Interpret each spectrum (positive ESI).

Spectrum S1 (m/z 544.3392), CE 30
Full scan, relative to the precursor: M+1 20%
strong (>30%): 184.0730 [C5H15NO4P+]
medium (5-30%): 70.9442 86.0967 [C5H12N+] 92.1294 104.1072 [C5H14NO+] 106.1073 271.8995 302.7892 460.3529 474.5681
Fragments are those of a lysophosphatidylcholine. Mass fits LPC 20:4, C28H50NO7P, as [M+H]+. Eluted at 1.9 min.

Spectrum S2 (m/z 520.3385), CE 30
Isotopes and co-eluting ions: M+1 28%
strong (>30%): 104.1072 [C5H14NO+] 184.0730 [C5H15NO4P+]
medium (5-30%): 69.8814 304.1403 351.0308 407.9583
Level 3: LPC 18:2 | C26H50NO7P | [M+H]+. Eluted at 2.0 min.

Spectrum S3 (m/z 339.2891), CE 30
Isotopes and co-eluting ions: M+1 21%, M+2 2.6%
strong (>30%): 57.0705 [C4H9+] 69.0704 [C5H9+] 81.0703 [C6H9+] 83.0860 [C6H11+] 95.0858 [C7H11+] 97.1014 [C7H13+] 109.1012 [C8H13+] 121.1012 [C9H13+] 135.1166 [C10H15+] 339.2888 [C21H39O3+ precursor]
Composition C21H39O3+; not identified further. (p = 1.00). Eluted at 2.2 min.

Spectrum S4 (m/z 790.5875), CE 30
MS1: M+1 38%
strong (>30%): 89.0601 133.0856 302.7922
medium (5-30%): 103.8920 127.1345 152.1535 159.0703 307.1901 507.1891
Unknown. Eluted at 2.3 min.

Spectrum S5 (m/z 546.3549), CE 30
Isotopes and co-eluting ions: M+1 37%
strong (>30%): 184.0733 [C5H15NO4P+] 211.2411
medium (5-30%): 62.0577 104.1072 [C5H14NO+] 295.6949 301.3488 302.7826 302.7997 303.9427 544.3120
LPC 20:3, C28H52NO7P, [M+H]+; lysophosphatidylcholine by its class-specific fragments. Double-bond position and branching are not determined. Eluted at 2.3 min.

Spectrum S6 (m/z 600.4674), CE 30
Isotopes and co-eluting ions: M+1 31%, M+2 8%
strong (>30%): 89.0601 [C4H9O2+] 133.0859 [C6H13O3+]
medium (5-30%): 101.9206 150.8755 208.1399 213.2450 286.7568 302.7906 462.7909
Polidocanol, CCCCCCCCCCCCOCCOCCOCCOCCOCCOCCOCCOCCOCCO or a close isomer (C30H62O10, [M+NH4]+). (p = 0.99). Eluted at 2.4 min.
Ranked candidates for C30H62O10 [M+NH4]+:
Polidocanol, CCCCCCCCCCCCOCCOCCOCCOCCOCCOCCOCCOCCOCCO, p=47%
CCCCCCOCCOCCOCCOCCOCCOCCOCCOCCOCCOCCCCCC, p=9%
CCCCCCCOCCOCCOCCOCCOCCOCCOCCOCCOCCOCCCCC, p=8%
CCCCCCCCOCCOCCOCCOCCOCCOCCOCCOCCOCCOCCCC, p=3%
not listed, p=33%

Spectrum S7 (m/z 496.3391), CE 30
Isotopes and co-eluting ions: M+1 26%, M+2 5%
strong (>30%): 104.1072 [C5H14NO+] 184.0730 [C5H15NO4P+]
medium (5-30%): 86.0968 [C5H12N+] 478.3285
weak (<5%): 60.0814 211.1324 313.2730 496.3384 [C24H51NO7P+ precursor]
Fragments are those of a lysophosphatidylcholine. Mass fits LPC 16:0, C24H50NO7P, as [M+H]+. Branching and the place of the chain on the backbone are not determined. Eluted at 2.5 min.

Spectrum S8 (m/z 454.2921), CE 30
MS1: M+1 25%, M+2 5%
strong (>30%): 313.2729
medium (5-30%): 57.0705 [C4H9+] 62.0605 [C2H8NO+] 93.8886 155.0102 [C3H8O5P+] 212.0523 212.0648 282.2790 [C18H36NO+ loss of C3H9O6P] 302.7953
weak (<5%): 62.0319
Level 3: LPE 16:0 | C21H44NO7P | [M+H]+. Branching and the place of the chain on the backbone are not determined. Eluted at 2.6 min.

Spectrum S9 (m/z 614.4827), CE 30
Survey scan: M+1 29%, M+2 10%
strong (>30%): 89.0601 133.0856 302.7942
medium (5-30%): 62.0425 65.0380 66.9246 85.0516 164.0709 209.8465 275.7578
Not annotated. Eluted at 2.6 min.

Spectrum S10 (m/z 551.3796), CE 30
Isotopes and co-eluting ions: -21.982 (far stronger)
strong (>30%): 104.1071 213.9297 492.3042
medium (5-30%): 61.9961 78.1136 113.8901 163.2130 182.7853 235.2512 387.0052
No annotation. Eluted at 2.6 min.

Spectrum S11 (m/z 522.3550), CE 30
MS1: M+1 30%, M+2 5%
strong (>30%): 104.1072 [C5H14NO+] 184.0731 [C5H15NO4P+]
medium (5-30%): 86.0968 [C5H12N+] 504.3442
weak (<5%): 60.0813 339.2878 522.3538 [C26H53NO7P+ precursor]
LPC 18:1, C26H52NO7P, [M+H]+; lysophosphatidylcholine by its class-specific fragments. Double-bond position and branching are not determined. Eluted at 2.7 min.

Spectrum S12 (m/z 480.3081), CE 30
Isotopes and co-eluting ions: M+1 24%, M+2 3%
strong (>30%): 302.7853 339.2885
medium (5-30%): 62.0606 [C2H8NO+] 120.0874 234.0200 236.2781 242.8993 322.3873 364.8193 472.7287
lysophosphatidylethanolamine; LPE 18:1; C23H46NO7P; [M+H]+. Double-bond position and branching are not determined. Eluted at 2.9 min.

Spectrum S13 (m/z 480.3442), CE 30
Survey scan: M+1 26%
strong (>30%): 86.0967 [C5H12N+] 104.1070 [C5H14NO+] 181.0259 [C5H10O5P+] 240.0987 480.3443 [C24H51NO6P+ precursor]
medium (5-30%): 184.0731 [C5H15NO4P+] 243.2365 460.4447
Likely formula C24H50NO6P ([M+H]+, ion C24H51NO6P+). Class: Glycerophospholipids. (p = 0.92). Eluted at 3.1 min.

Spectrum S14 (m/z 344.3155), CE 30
strong (>30%): 56.0714 61.0065 88.0761 [C4H10NO+] 89.0602 106.0866 [C4H12NO2+] 115.1321 119.1159 302.7921
Composition C20H42NO3+; not identified further. (p = 0.98). Eluted at 3.2 min.
Ranked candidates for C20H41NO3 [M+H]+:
N-[2-(2-hydroxyethoxy)ethyl]hexadecanamide, CCCCCCCCCCCCCCCC(=O)NCCOCCO, p=16%
N,N-bis(2-hydroxyethyl)hexadecanamide, CCCCCCCCCCCCCCCC(=O)N(CCO)CCO, p=7%
not listed, p=77%

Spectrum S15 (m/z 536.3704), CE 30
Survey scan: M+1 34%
strong (>30%): 62.9199 84.8854 104.1071 [C5H14NO+] 136.0579 184.0735 [C5H15NO4P+] 205.0312 262.9113 311.3589 480.0415 517.3572
[M+H]+ of LPC 19:1, C27H54NO7P (rule-based lipid annotation). Eluted at 3.3 min.

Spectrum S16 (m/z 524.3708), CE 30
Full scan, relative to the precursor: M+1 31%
strong (>30%): 184.0730 [C5H15NO4P+]
weak (<5%): 86.0968
Composition C26H55NO7P+; not identified further. Class: Glycerophospholipids. (p = 1.00). Eluted at 3.6 min.

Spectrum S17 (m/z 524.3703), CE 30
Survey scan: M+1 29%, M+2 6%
strong (>30%): 104.1072 [C5H14NO+] 184.0730 [C5H15NO4P+]
medium (5-30%): 86.0968 [C5H12N+] 506.3592
weak (<5%): 341.3048 524.3711 [C26H55NO7P+ precursor]
LPC 18:0, C26H54NO7P, [M+H]+; lysophosphatidylcholine by its class-specific fragments. The spectrum gives chain length, not branching or attachment site. Eluted at 3.9 min.

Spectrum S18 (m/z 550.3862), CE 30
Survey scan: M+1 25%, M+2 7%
strong (>30%): 104.1071 [C5H14NO+] 184.0731 [C5H15NO4P+]
medium (5-30%): 86.0966 [C5H12N+] 302.7855
weak (<5%): 175.7988 304.6793 446.4040 532.3716
LPC 20:1, C28H56NO7P, [M+H]+; lysophosphatidylcholine by its class-specific fragments. Eluted at 4.1 min.

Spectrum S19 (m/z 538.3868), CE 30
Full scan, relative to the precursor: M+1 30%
strong (>30%): 184.0725 [C9H12O4+•] 210.7690 210.9216 210.9332 302.7866
medium (5-30%): 104.1072 [C5H14NO+] 184.0646 210.7898 210.9501 273.1929
lysophosphatidylcholine; LPC 19:0; C27H56NO7P; [M+H]+. Eluted at 4.6 min.

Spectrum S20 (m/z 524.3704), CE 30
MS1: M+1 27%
strong (>30%): 104.1072 [C5H14NO+] 184.0731 [C5H15NO4P+] 302.7831
medium (5-30%): 60.9597 216.0830 302.8039 309.3705 354.0618 382.0959 522.5997
lysophosphatidylcholine; LPC 18:0; C26H54NO7P; [M+H]+. Branching and the place of the chain on the backbone are not determined. Eluted at 4.8 min.

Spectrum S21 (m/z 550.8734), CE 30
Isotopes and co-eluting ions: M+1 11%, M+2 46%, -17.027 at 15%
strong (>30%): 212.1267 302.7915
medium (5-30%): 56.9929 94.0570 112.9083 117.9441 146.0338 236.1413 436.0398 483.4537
No confident match or formula. Eluted at 5.0 min.

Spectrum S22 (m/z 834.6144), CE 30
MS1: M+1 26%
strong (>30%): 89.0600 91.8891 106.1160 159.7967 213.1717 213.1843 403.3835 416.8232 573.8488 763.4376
Not annotated. Eluted at 5.1 min.

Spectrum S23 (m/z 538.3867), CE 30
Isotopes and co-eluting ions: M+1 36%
strong (>30%): 89.0070 104.1072 [C5H14NO+] 136.9849 143.0478 [C3H12O4P+] 184.0732 [C5H15NO4P+] 210.7733 232.9463 302.7950 340.1368 482.0167
Level 3: LPC 19:0 | C27H56NO7P | [M+H]+. The spectrum gives chain length, not branching or attachment site. Eluted at 5.1 min.

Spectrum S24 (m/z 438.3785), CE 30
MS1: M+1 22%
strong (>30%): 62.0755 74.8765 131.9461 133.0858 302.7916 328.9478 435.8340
No annotation. Eluted at 5.5 min.

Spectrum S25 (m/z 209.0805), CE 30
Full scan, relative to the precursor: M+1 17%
strong (>30%): 149.0231 [C8H5O3+ loss of C3H8O]
weak (<5%): 62.0500 80.0070 84.9600 89.0599 [C4H9O2+ loss of C7H4O2] 98.9212 143.9962 167.0335 191.0700 209.0809 [C11H13O4+ precursor]
Likely formula C11H12O4 ([M+H]+, ion C11H13O4+). (p = 0.95). Eluted at 5.8 min.
Ranked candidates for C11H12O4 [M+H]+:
2-propoxycarbonylbenzoic acid, CCCOC(=O)c1ccccc1C(=O)O, p=20%
not listed, p=80%

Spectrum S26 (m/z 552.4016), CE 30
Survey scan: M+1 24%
strong (>30%): 104.1072 [C5H14NO+] 184.0731 [C5H15NO4P+] 302.7957
medium (5-30%): 62.0921 62.0938 152.8479 259.0319 367.1499 466.2035 548.0483
Level 3: LPC 20:0 | C28H58NO7P | [M+H]+. Eluted at 5.9 min.

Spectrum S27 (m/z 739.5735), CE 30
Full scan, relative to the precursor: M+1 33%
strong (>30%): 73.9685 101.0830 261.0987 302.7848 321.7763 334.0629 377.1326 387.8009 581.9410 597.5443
Unknown. Eluted at 6.1 min.

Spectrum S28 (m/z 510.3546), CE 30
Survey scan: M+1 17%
strong (>30%): 61.9947 87.0507 99.0995 174.1564 214.0126 214.0246 222.0350 302.7885 369.3368 [C23H45O3+ loss of C2H8NO4P] 448.0002
Lipid: LPE 20:0 (C25H52NO7P, [M+H]+). Eluted at 6.1 min.

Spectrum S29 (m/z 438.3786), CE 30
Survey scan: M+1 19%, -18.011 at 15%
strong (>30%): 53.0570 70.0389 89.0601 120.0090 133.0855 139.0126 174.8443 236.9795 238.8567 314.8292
Not annotated. Eluted at 6.6 min.

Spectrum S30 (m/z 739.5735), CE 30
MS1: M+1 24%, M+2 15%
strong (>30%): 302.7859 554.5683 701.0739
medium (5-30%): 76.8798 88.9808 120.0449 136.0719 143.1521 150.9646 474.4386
No confident match or formula. Eluted at 6.7 min.

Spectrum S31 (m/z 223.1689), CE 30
strong (>30%): 73.0291 [C3H5O2+ loss of C11H18] 89.0601 223.1691 [C14H23O2+ precursor]
medium (5-30%): 51.9020 62.0019 182.1909
Composition C14H23O2+; not identified further. (p = 0.93). Eluted at 7.0 min.

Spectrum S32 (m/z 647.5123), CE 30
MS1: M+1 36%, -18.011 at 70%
strong (>30%): 184.0728 [C5H15NO4P+]
medium (5-30%): 90.8905 125.0666 132.0451 [C8H6NO+] 302.7858 382.3866 486.6722 571.0912
Level 3: SM 30:1;O2 | C35H71N2O6P | [M+H]+. Sum composition; the individual chains are not resolved. Eluted at 7.3 min.

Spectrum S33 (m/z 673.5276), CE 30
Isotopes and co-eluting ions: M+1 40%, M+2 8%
strong (>30%): 184.0730 [C5H15NO4P+] 211.8800
medium (5-30%): 89.0601 100.9652 118.9333 168.7976 186.9811 239.0284 302.7948 365.0077
Level 3: SM 32:2;O2 | C37H73N2O6P | [M+H]+. Eluted at 7.7 min.

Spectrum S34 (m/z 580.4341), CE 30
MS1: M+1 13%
strong (>30%): 68.0591 74.0465 90.0520 93.0455 104.1071 [C5H14NO+] 129.0703 [C10H9+] 184.0730 [C5H15NO4P+] 214.7676 214.7795 497.2858
Level 3: LPC 22:0 | C30H62NO7P | [M+H]+. The spectrum gives chain length, not branching or attachment site. Eluted at 7.7 min.

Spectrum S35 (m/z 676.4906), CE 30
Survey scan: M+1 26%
strong (>30%): 184.0733 [C5H15NO4P+]
medium (5-30%): 51.0438 85.0843 89.0570 113.9459 224.0870 263.2199 316.3754 419.7819 425.4016
Fragments are those of a phosphatidylcholine. Mass fits PC 28:1, C36H70NO8P, as [M+H]+. Sum composition; the individual chains are not resolved. Eluted at 8.0 min.

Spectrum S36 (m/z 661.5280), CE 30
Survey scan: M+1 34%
strong (>30%): 184.0730 [C5H15NO4P+]
medium (5-30%): 96.9201 124.0076 131.9504 283.2297 302.7950 361.1817 366.8488 570.0453 648.4504
Fragments are those of a sphingomyelin. Mass fits SM 31:1;O2, C36H73N2O6P, as [M+H]+. Eluted at 8.2 min.

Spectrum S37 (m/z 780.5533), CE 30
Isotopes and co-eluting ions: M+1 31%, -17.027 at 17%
strong (>30%): 184.0731 [C5H15NO4P+]
medium (5-30%): 61.9523 62.0502 83.0933 187.8049 302.7861 324.3187 329.2145 [C24H27N+•] 433.7977 443.9336
Lipid: PC 36:5 (C44H78NO8P, [M+H]+). Eluted at 8.2 min.

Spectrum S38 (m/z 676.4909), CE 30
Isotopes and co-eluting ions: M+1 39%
strong (>30%): 184.0729 [C5H15NO4P+]
medium (5-30%): 62.0854 146.1385 220.2065 [C15H26N+] 224.7505 265.1644 302.7875 341.8839 408.8353 650.1285
Fragments are those of a phosphatidylcholine. Mass fits PC 28:1, C36H70NO8P, as [M+H]+. Eluted at 8.3 min.

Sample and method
MS platform: Thermo Q Exactive HF-X Orbitrap
Method: data-dependent MS2, positive mode
Run type: pooled QC
Sample: material: Hep3B Cells; chromatography: Reversed phase; Thermo Accucore C30 (150 x 2.1mm,2.6um)
Study: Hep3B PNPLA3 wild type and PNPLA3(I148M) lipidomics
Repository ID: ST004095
